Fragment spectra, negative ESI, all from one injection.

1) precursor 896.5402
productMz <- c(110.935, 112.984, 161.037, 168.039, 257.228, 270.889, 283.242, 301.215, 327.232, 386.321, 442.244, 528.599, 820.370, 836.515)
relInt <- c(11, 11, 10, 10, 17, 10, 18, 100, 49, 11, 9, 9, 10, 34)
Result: PC 20:5_22:6, C50H78NO8P, [M+HCOO]-; phosphatidylcholine by its class-specific fragments. Observed at 409 s. CE 25.

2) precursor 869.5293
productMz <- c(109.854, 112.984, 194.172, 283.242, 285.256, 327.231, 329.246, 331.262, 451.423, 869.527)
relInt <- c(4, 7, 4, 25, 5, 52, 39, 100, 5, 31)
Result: C50H78O10P-; most likely C50H79O10P as [M-H]-. No structure assigned. Likely class: Glycerophospholipids. Observed at 418 s. CE 25.

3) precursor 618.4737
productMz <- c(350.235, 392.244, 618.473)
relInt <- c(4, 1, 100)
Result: C34H68NO6S-; most likely C34H69NO6S as [M-H]-. No structure assigned. Likely class: Fatty Acyls. Observed at 419 s. CE 25.
Ranked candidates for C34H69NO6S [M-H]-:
- Sulfobacin A, CC(C)CCCCCCCCCCCC(O)CC(=O)NC(CS(=O)(=O)O)C(O)CCCCCCCCCCCC(C)C: 0.39
- other: 0.61

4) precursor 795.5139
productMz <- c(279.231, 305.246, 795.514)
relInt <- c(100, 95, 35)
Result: phosphatidylglycerol (or its isomer BMP); PG 18:2_20:3; C44H77O10P; [M-H]-. Chain lengths come from the fragments; sn-positions and double-bond positions are open. Observed at 425 s. CE 25.

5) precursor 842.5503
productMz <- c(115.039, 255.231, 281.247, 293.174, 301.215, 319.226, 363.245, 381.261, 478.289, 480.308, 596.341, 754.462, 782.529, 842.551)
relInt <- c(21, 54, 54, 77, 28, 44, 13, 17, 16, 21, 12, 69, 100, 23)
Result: C45H81NO11P-; most likely C44H80NO9P as [M+HCOO]-. No structure assigned. Likely class: Glycerophospholipids. Observed at 431 s. CE 25.

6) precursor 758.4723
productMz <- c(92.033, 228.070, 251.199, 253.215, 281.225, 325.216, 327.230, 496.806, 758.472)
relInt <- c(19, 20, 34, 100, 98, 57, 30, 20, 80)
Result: C43H69NO8P-; most likely C43H70NO8P as [M-H]-. No structure assigned. Likely class: Glycerophospholipids. Observed at 432 s. CE 25.

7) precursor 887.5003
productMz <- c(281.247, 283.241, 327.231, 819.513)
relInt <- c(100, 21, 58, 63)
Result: Tentative composition C47H77NaO12P-. Observed at 433 s. CE 25.

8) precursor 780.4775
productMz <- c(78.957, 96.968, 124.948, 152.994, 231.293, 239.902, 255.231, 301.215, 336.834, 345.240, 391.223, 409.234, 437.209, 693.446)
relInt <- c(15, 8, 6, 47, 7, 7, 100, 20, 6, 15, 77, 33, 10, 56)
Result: Level 3: PS 16:0_20:5 | C42H72NO10P | [M-H]-. Observed at 435 s. CE 25.

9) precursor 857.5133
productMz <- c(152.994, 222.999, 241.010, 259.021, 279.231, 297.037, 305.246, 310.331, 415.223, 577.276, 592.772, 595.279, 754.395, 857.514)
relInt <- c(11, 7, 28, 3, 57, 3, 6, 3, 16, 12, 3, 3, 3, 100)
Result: [M-H]- of PI 18:2_18:2, C45H79O13P (rule-based lipid annotation). Observed at 436 s. CE 25.

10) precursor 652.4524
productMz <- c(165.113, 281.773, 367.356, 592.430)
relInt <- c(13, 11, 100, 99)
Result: Ion formula C33H67NO9P-; adduct and structure open. Likely class: Glycerophospholipids. Observed at 436 s. CE 25.

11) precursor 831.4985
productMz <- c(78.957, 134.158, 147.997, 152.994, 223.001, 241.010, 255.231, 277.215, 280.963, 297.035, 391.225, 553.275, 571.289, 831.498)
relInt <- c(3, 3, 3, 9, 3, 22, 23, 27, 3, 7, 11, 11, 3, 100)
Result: Fragments are those of a phosphatidylinositol. Mass fits PI 16:0_18:3, C43H77O13P, as [M-H]-. Observed at 443 s. CE 25.

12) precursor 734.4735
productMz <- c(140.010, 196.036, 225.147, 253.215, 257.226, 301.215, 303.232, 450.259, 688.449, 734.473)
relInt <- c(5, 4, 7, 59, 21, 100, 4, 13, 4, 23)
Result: phosphatidylethanolamine; PE 16:1_20:5; C41H70NO8P; [M-H]-. Double-bond positions are not determined. Observed at 446 s. CE 25.

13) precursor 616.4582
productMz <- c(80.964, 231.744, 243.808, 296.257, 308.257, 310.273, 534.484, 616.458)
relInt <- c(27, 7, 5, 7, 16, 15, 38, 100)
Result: Ion formula C34H66NO6S-; adduct and structure open. Likely class: Fatty Acyls. Observed at 446 s. CE 25.

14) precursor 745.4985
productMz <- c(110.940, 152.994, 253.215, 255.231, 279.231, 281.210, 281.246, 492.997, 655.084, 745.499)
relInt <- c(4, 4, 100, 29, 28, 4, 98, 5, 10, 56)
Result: Lipid: PG 16:1_18:1 (C40H75O10P, [M-H]-). Observed at 448 s. CE 25.

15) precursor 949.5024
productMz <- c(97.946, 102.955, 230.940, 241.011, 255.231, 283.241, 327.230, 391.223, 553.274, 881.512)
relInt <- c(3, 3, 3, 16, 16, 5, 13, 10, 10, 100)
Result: Lipid PI 38:6 (C47H79O13P, [M-H+HCOONa]-); chains and positions are not fixed. Another ion of the same compound would help confirm this. Observed at 450 s. CE 25.

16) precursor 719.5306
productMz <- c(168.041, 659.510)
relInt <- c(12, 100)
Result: [M+HCOO]- of SM 32:1;O2, C37H75N2O6P (rule-based lipid annotation). Observed at 451 s. CE 25.

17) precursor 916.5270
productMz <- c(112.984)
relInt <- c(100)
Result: Ion formula C48H80NNaO12P-; adduct and structure open. Another ion of the same compound would help confirm this. Observed at 455 s. CE 25.

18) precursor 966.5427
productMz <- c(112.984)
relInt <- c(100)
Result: Ion formula C52H82NNaO12P-; adduct and structure open. Another ion of the same compound would help confirm this. Observed at 455 s. CE 25.

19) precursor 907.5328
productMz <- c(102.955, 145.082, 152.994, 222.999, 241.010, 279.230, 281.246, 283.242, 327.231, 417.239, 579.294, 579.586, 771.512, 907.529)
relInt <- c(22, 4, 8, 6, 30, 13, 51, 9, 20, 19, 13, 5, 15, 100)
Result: Ion formula C49H80O13P-; adduct and structure open. Likely class: Glycerophospholipids. Observed at 457 s. CE 25.

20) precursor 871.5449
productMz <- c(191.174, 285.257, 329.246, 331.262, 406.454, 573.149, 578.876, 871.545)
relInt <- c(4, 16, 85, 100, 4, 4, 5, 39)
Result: Ion formula C50H80O10P-; adduct and structure open. Likely class: Glycerophospholipids. Observed at 463 s. CE 25.

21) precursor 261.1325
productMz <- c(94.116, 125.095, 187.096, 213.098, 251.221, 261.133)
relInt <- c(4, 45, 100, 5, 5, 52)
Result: Ion formula C12H21O6-; adduct and structure open. Observed at 475 s. CE 25.

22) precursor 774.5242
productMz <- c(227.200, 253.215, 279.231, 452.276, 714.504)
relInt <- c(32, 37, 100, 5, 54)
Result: [M+HCOO]- of PC 32:2, C40H76NO8P (rule-based lipid annotation). Observed at 477 s. CE 25.

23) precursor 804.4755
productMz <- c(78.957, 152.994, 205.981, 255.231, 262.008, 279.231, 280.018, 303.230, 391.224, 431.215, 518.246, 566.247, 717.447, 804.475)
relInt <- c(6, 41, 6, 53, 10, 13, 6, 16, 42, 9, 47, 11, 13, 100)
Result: Lipid: PS 38:7 (C44H72NO10P, [M-H]-). Only the total of carbons and double bonds is known. Observed at 482 s. CE 25.

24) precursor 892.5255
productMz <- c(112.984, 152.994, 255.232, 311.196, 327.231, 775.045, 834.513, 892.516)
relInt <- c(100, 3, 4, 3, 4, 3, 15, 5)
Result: Ion formula C46H80NNaO12P-; adduct and structure open. Another ion of the same compound would help confirm this. Observed at 482 s. CE 25.

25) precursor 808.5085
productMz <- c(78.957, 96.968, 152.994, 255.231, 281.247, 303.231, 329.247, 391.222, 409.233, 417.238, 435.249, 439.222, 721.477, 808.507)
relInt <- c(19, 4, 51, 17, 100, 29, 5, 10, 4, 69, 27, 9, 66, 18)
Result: Lipid: PS 18:1_20:4 (C44H76NO10P, [M-H]-). Observed at 485 s. CE 25.

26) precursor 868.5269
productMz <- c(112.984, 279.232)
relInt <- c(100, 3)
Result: Ion formula C44H80NNaO12P-; adduct and structure open. Another ion of the same compound would help confirm this. Observed at 488 s. CE 25.

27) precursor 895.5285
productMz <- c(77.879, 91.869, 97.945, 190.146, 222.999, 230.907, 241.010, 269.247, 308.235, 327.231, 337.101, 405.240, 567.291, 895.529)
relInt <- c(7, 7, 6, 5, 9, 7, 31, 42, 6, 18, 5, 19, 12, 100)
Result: [M-H]- of PI 17:0_22:6, C48H81O13P (rule-based lipid annotation). Observed at 488 s. CE 25.

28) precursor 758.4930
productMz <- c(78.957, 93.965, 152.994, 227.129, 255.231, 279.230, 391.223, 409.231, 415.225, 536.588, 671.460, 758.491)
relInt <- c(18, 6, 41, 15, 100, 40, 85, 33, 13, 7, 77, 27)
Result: Head-group and chain ions give phosphatidylserine: PS 16:0_18:2, C40H74NO10P, [M-H]-. Observed at 492 s. CE 25.

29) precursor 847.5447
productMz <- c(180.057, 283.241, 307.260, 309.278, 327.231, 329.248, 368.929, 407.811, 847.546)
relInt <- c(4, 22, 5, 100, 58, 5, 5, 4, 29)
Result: Ion formula C48H80O10P-; adduct and structure open. Observed at 493 s. CE 25.

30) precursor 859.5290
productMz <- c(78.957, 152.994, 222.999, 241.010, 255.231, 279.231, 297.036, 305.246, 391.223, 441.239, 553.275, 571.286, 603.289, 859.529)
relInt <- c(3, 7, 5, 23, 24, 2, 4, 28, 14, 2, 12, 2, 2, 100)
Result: Fragments are those of a phosphatidylinositol. Mass fits PI 16:0_20:3, C45H81O13P, as [M-H]-. Observed at 498 s. CE 25.

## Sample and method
Instrument: Thermo Q Exactive Plus Orbitrap
Study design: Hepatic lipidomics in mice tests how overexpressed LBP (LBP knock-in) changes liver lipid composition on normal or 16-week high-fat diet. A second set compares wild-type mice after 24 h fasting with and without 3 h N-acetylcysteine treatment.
Method: negative mode, reversed phase C18
Run type: pooled QC
Run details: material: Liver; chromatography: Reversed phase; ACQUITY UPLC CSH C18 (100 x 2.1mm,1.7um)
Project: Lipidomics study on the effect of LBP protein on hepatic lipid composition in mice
